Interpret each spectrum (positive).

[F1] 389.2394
ions = [(72.0811, 999, "C4H10N+"), (86.0966, 411, "C5H12N+"), (240.1343, 182, "C11H18N3O3+ (C6H15NO3 lost)"), (231.1704, 133, "C11H23N2O3+ (C6H10N2O3 lost)"), (159.0766, 96, "C6H11N2O3+"), (141.0656, 86, "C6H9N2O2+"), (173.1286, 66, "C8H17N2O2+"), (70.0655, 65, "C4H8N+"), (131.0815, 59, "C5H11N2O2+"), (201.1234, 52, "C9H17N2O3+ (C8H16N2O3 lost)")]
Assignment: Likely formula C17H32N4O6 ([M+H]+, ion C17H33N4O6+). Retention time: 1.8 min.

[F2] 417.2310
ions = [(86.0965, 999, "C5H12N+"), (72.0811, 578, "C4H10N+"), (110.0713, 208, "C5H8N3+"), (70.0654, 172, "C4H8N+"), (215.1029, 136, "C9H15N2O4+"), (201.1233, 130, "C9H17N2O3+"), (187.0714, 127, "C7H11N2O4+"), (223.1552, 124, "C11H19N4O+ (C7H14O6 lost)"), (132.1020, 110, "C6H14NO2+"), (159.0764, 102, "C6H11N2O3+")]
Assignment: Likely formula C18H32N4O7 ([M+H]+, ion C18H33N4O7+). Retention time: 1.8 min.

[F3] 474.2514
ions = [(86.0965, 999, "C5H12N+"), (72.0810, 363, "C4H10N+"), (70.0654, 314, "C4H8N+"), (244.0925, 226, "C9H14N3O5+"), (102.0549, 165, "C4H8NO2+"), (245.0755, 153), (201.1229, 115, "C9H17N2O3+"), (143.1179, 108, "C7H15N2O+"), (215.1389, 103, "C10H19N2O3+"), (84.0443, 100, "C4H6NO+")]
Assignment: Likely formula C20H35N5O8 ([M+H]+, ion C20H36N5O8+). Retention time: 1.9 min.

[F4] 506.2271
ions = [(104.0528, 999, "C4H10NS+"), (246.0905, 385), (243.1337, 367, "C11H19N2O4+"), (56.0500, 250, "C3H6N+"), (86.0965, 235, "C5H12N+"), (201.0691, 205), (375.1339, 192, "C14H23N4O6S+ (C6H13NO2 lost)"), (229.0642, 178), (244.0925, 176, "C9H14N3O5+"), (197.1281, 151, "C10H17N2O2+")]
Assignment: Likely formula C20H35N5O8S ([M+H]+, ion C20H36N5O8S+). Retention time: 1.9 min.
Possible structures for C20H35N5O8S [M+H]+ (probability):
- CCC(C)C(NC(=O)C(CCC(=O)O)NC(=O)C(CC(N)=O)NC(=O)C(N)CCSC)C(=O)O (in silico): 9%
- CSCCC(N)C(=O)NC(CC(N)=O)C(=O)NC(CCC(=O)O)C(=O)NC(CC(C)C)C(=O)O (in silico): 6%
- not listed: 85%

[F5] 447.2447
ions = [(86.0965, 999, "C5H12N+"), (72.0810, 485, "C4H10N+"), (217.0818, 413, "C8H13N2O5+"), (231.1702, 291, "C11H23N2O3+"), (189.0868, 258, "C7H13N2O4+"), (70.0654, 191, "C4H8N+"), (136.0757, 92, "C8H10NO+"), (171.0763, 90, "C7H11N2O3+"), (201.1229, 81, "C9H17N2O3+"), (60.0448, 81, "C2H6NO+")]
Assignment: Likely formula C19H34N4O8 ([M+H]+, ion C19H35N4O8+). Retention time: 1.9 min.

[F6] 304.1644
ions = [(72.0810, 999, "C4H10N+"), (159.0917, 787, "C10H11N2+ (C6H11NO3 lost)"), (188.0704, 761, "C11H10NO2+ (C5H12N2O lost)"), (205.0971, 564, "C11H13N2O2+ (C5H9NO lost)"), (287.1383, 463, "C16H19N2O3+ (NH3 lost)"), (144.0807, 329, "C10H10N+ (C6H12N2O3 lost)"), (132.0807, 216, "C9H10N+ (C7H12N2O3 lost)"), (170.0599, 173, "C11H8NO+ (C5H14N2O2 lost)"), (304.1645, 155, "C16H22N3O3+ (precursor)"), (130.0650, 150, "C9H8N+ (C7H14N2O3 lost)")]
Assignment: Level 3: C16H21N3O3 | [M+H]+ | Val-trp or isomer | CC(C)C(N)C(=O)NC(Cc1c[nH]c2ccccc12)C(=O)O. Retention time: 1.9 min.

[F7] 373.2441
ions = [(86.0965, 999, "C5H12N+"), (72.0810, 344, "C4H10N+"), (157.1336, 143, "C8H17N2O+"), (70.0654, 118, "C4H8N+"), (199.1803, 100, "C11H23N2O+ (C6H10N2O4 lost)"), (143.1177, 97, "C7H15N2O+"), (189.1234, 77, "C8H17N2O3+ (C9H16N2O2 lost)"), (185.1283, 75, "C9H17N2O2+ (C8H16N2O3 lost)"), (136.0756, 73, "C8H10NO+"), (171.1125, 73, "C8H15N2O2+")]
Assignment: Likely formula C17H32N4O5 ([M+H]+, ion C17H33N4O5+). Retention time: 2.0 min.

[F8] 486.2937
ions = [(215.1390, 999, "C10H19N2O3+"), (70.0654, 668, "C4H8N+"), (86.0964, 263, "C5H12N+"), (302.1701, 213, "C13H24N3O5+ (C9H16N2O2 lost)"), (185.0920, 199, "C8H13N2O3+"), (157.0972, 190, "C7H13N2O2+"), (72.0810, 187, "C4H10N+"), (216.1422, 130), (185.1281, 115, "C9H17N2O2+"), (136.0756, 98, "C8H10NO+")]
Assignment: Likely formula C22H39N5O7 ([M+H]+, ion C22H40N5O7+). Retention time: 2.0 min.
Possible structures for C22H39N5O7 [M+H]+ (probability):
- CC(C)CC(NC(=O)C(C)N)C(=O)NC(CO)C(=O)N1CCCC1C(=O)NC(C(=O)O)C(C)C (in silico): 6%
- CC(C)CC(N)C(=O)NC(C)C(=O)NC(CO)C(=O)N1CCCC1C(=O)NC(C(=O)O)C(C)C (in silico): 6%
- not listed: 88%

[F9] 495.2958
ions = [(495.2961, 999, "C28H39N4O4+ (precursor)"), (112.1120, 251, "C7H14N+"), (100.0756, 220, "C5H10NO+"), (466.2698, 210, "C27H36N3O4+ (CH3N lost)"), (155.1178, 177, "C8H15N2O+"), (84.0809, 156, "C5H10N+"), (225.0910, 95, "C15H13O2+"), (452.2540, 93, "C26H34N3O4+ (C2H5N lost)"), (98.0964, 86, "C6H12N+"), (478.2693, 84, "C28H36N3O4+ (NH3 lost)")]
Assignment: Likely formula C28H38N4O4 ([M+H]+, ion C28H39N4O4+). Retention time: 2.0 min.
Possible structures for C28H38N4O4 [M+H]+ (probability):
- O=C1CC2NCCCNCCCCN(CCCN1)C(=O)CCc1ccc(O)c(c1)Oc1ccc2cc1 (in silico): 18%
- not listed: 82%

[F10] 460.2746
ions = [(86.0965, 999, "C5H12N+"), (147.0762, 615, "C5H11N2O3+"), (173.1284, 525, "C8H17N2O2+"), (201.1231, 382, "C9H17N2O3+"), (260.1599, 325, "C11H22N3O4+"), (130.0498, 243, "C5H8NO3+"), (72.0810, 151, "C4H10N+"), (243.1330, 114, "C11H19N2O4+"), (70.0654, 91, "C4H8N+"), (84.0445, 77, "C4H6NO+")]
Assignment: Likely formula C20H37N5O7 ([M+H]+, ion C20H38N5O7+). Retention time: 2.0 min.

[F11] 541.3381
ions = [(191.0700, 999, "C11H11O3+"), (541.3378, 645, "C30H45N4O5+ (precursor)"), (112.1120, 351, "C7H14N+"), (129.1384, 302, "C7H17N2+"), (248.1275, 211, "C14H18NO3+"), (377.2543, 124, "C20H33N4O3+ (C10H12O2 lost)"), (192.0735, 107), (151.0752, 96, "C9H11O2+"), (98.0963, 77, "C6H12N+"), (362.2433, 74, "C20H32N3O3+ (C10H13NO2 lost)")]
Assignment: Likely formula C30H44N4O5 ([M+H]+, ion C30H45N4O5+). Retention time: 2.0 min.

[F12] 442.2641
ions = [(70.0654, 999, "C4H8N+"), (229.1544, 720, "C11H21N2O3+"), (86.0965, 402, "C5H12N+"), (215.1391, 370, "C10H19N2O3+"), (72.0810, 310, "C4H10N+"), (186.1235, 138, "C8H16N3O2+"), (213.0868, 130, "C9H13N2O4+"), (200.1389, 115, "C9H18N3O2+"), (120.0805, 94, "C8H10N+"), (177.0544, 93, "C10H9O3+")]
Assignment: Likely formula C20H35N5O6 ([M+H]+, ion C20H36N5O6+). Retention time: 2.1 min.
Possible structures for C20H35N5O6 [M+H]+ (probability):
- CCC(C)C(NC(=O)C1CCCN1C(=O)C(NC(=O)C(N)CC(N)=O)C(C)C)C(=O)O (in silico): 10%
- CC(C)CC(NC(=O)C1CCCN1C(=O)C(NC(=O)C(N)CC(N)=O)C(C)C)C(=O)O (in silico): 5%
- not listed: 85%

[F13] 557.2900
ions = [(70.0654, 999, "C4H8N+"), (212.1028, 776, "C9H14N3O3+"), (195.0762, 753, "C9H11N2O3+"), (86.0965, 628, "C5H12N+"), (213.0869, 399, "C9H13N2O4+"), (292.0920, 334, "C13H14N3O5+"), (201.1232, 310, "C9H17N2O3+"), (310.1012, 251), (72.0810, 220, "C4H10N+"), (309.1180, 215)]
Assignment: Likely formula C24H40N6O9 ([M+H]+, ion C24H41N6O9+). Retention time: 2.1 min.
Possible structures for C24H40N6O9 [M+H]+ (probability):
- CC(C)CC(NC(=O)C(CC(=O)O)NC(=O)C1CCCN1C(=O)C(N)CC(N)=O)C(=O)NC(C(=O)O)C(C)C (in silico): 5%
- CCC(C)C(NC(=O)C(CC(=O)O)NC(=O)C1CCCN1C(=O)C(N)CC(N)=O)C(=O)NC(C(=O)O)C(C)C (in silico): 5%
- not listed: 90%

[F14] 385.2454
ions = [(70.0654, 999, "C4H8N+"), (215.1390, 660, "C10H19N2O3+ (C8H14N2O2 lost)"), (229.1545, 650, "C11H21N2O3+ (C7H12N2O2 lost)"), (86.0964, 278, "C5H12N+"), (72.0810, 186, "C4H10N+"), (129.1020, 142, "C6H13N2O+"), (143.1177, 110, "C7H15N2O+"), (230.1579, 95), (116.0706, 83, "C5H10NO2+"), (216.1424, 62)]
Assignment: Likely formula C18H32N4O5 ([M+H]+, ion C18H33N4O5+). Retention time: 2.1 min.

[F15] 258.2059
ions = [(258.2060, 999, "C14H28NO3+ (precursor)"), (240.1956, 421, "C14H26NO2+ (H2O lost)"), (222.1853, 72, "C14H24NO+ (2 H2O lost)"), (241.1988, 69), (70.0654, 30, "C4H8N+ (C10H20O3 lost)")]
Assignment: Likely formula C14H27NO3 ([M+H]+, ion C14H28NO3+). Retention time: 2.2 min.
Possible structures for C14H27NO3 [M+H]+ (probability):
- CC1NC(CCCCCCCC(=O)O)CCC1O: 21%
- not listed: 79%

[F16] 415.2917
ions = [(86.0965, 999, "C5H12N+"), (223.1078, 324, "C11H15N2O3+ (C9H24N2O2 lost)"), (72.0810, 224, "C4H10N+"), (70.0654, 209, "C4H8N+"), (136.0755, 143, "C8H10NO+"), (199.1803, 115, "C11H23N2O+"), (120.0807, 105, "C8H10N+"), (185.1649, 101, "C10H21N2O+"), (189.1231, 101, "C8H17N2O3+"), (203.1392, 101, "C9H19N2O3+")]
Assignment: Likely formula C20H38N4O5 ([M+H]+, ion C20H39N4O5+). Retention time: 2.2 min.

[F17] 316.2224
ions = [(86.0965, 999, "C5H12N+"), (157.1335, 943, "C8H17N2O+ (C7H13NO3 lost)"), (185.1283, 323, "C9H17N2O2+ (C6H13NO2 lost)"), (132.1018, 93, "C6H14NO2+ (C9H16N2O2 lost)"), (149.0596, 85, "C9H9O2+ (C6H21N3O2 lost)"), (158.1373, 77), (203.1391, 56, "C9H19N2O3+ (C6H11NO lost)"), (87.0998, 54)]
Assignment: Likely formula C15H29N3O4 ([M+H]+, ion C15H30N3O4+). Retention time: 2.2 min.
Possible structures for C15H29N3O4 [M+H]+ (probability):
- Ala-Ile-Ile, CCC(C)C(NC(=O)C(NC(=O)C(C)N)C(C)CC)C(=O)O: 8%
- Ala-Ile-Leu, CCC(C)C(NC(=O)C(C)N)C(=O)NC(CC(C)C)C(=O)O: 6%
- Ala-Leu-Ile, CCC(C)C(NC(=O)C(CC(C)C)NC(=O)C(C)N)C(=O)O: 5%
- Ala-Leu-Leu, CC(C)CC(NC(=O)C(CC(C)C)NC(=O)C(C)N)C(=O)O: 3%
- not listed: 78%

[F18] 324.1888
ions = [(324.1888, 999, "C14H27N3NaO4+ (precursor)"), (211.1053, 673, "C8H16N2NaO3+ (C6H11NO lost)"), (86.0965, 296, "C5H12N+"), (70.0654, 191, "C4H8N+"), (72.0811, 152, "C4H10N+"), (120.0809, 110, "C8H10N+"), (154.0840, 82, "C6H13NNaO2+ (C8H14N2O2 lost)"), (212.1089, 78), (84.0807, 62, "C5H10N+")]
Assignment: Likely formula C14H27N3O4 ([M+Na]+, ion C14H27N3NaO4+). Retention time: 2.2 min.

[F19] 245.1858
ions = [(72.0811, 999, "C4H10N+ (C8H15NO3 lost)"), (146.1175, 692, "C7H16NO2+ (C5H9NO lost)"), (86.0965, 580, "C5H12N+ (C7H13NO3 lost)"), (245.1856, 92, "C12H25N2O3+ (precursor)"), (132.1019, 66, "C6H14NO2+ (C6H11NO lost)"), (147.1211, 58), (185.1647, 51, "C10H21N2O+ (C2H4O2 lost)"), (55.0548, 49, "C4H7+ (C8H18N2O3 lost)"), (73.0844, 47), (223.0276, 45)]
Assignment: Likely formula C12H24N2O3 ([M+H]+, ion C12H25N2O3+). Retention time: 2.2 min.

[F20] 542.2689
ions = [(86.0964, 999, "C5H12N+"), (265.1541, 393, "C14H21N2O3+"), (70.0654, 363, "C4H8N+"), (295.1642, 302, "C15H23N2O4+"), (187.1440, 248, "C9H19N2O2+"), (279.1697, 244, "C15H23N2O3+"), (458.2276, 234, "C24H32N3O6+ (CH8O4 lost)"), (293.1493, 222, "C15H21N2O4+"), (101.0708, 195, "C4H9N2O+"), (120.0808, 184, "C8H10N+")]
Assignment: Likely formula C25H39N3O10 ([M+H]+, ion C25H40N3O10+). Likely class: Carboxylic acids and derivatives. Retention time: 2.3 min.
Possible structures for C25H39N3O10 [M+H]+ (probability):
- CC(C)CC(NC(=O)C(NCC(=O)C(O)C(O)C(O)CO)C(C)O)C(=O)NC(Cc1ccccc1)C(=O)O (in silico): 16%
- CCC(C)C(NC(=O)C(NCC(=O)C(O)C(O)C(O)CO)C(C)O)C(=O)NC(Cc1ccccc1)C(=O)O (in silico): 3%
- not listed: 81%

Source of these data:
Species: Mus musculus
MS platform: Q Exactive
Sample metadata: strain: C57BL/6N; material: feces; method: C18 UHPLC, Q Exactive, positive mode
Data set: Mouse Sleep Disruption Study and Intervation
Tags: Sleep Disruption
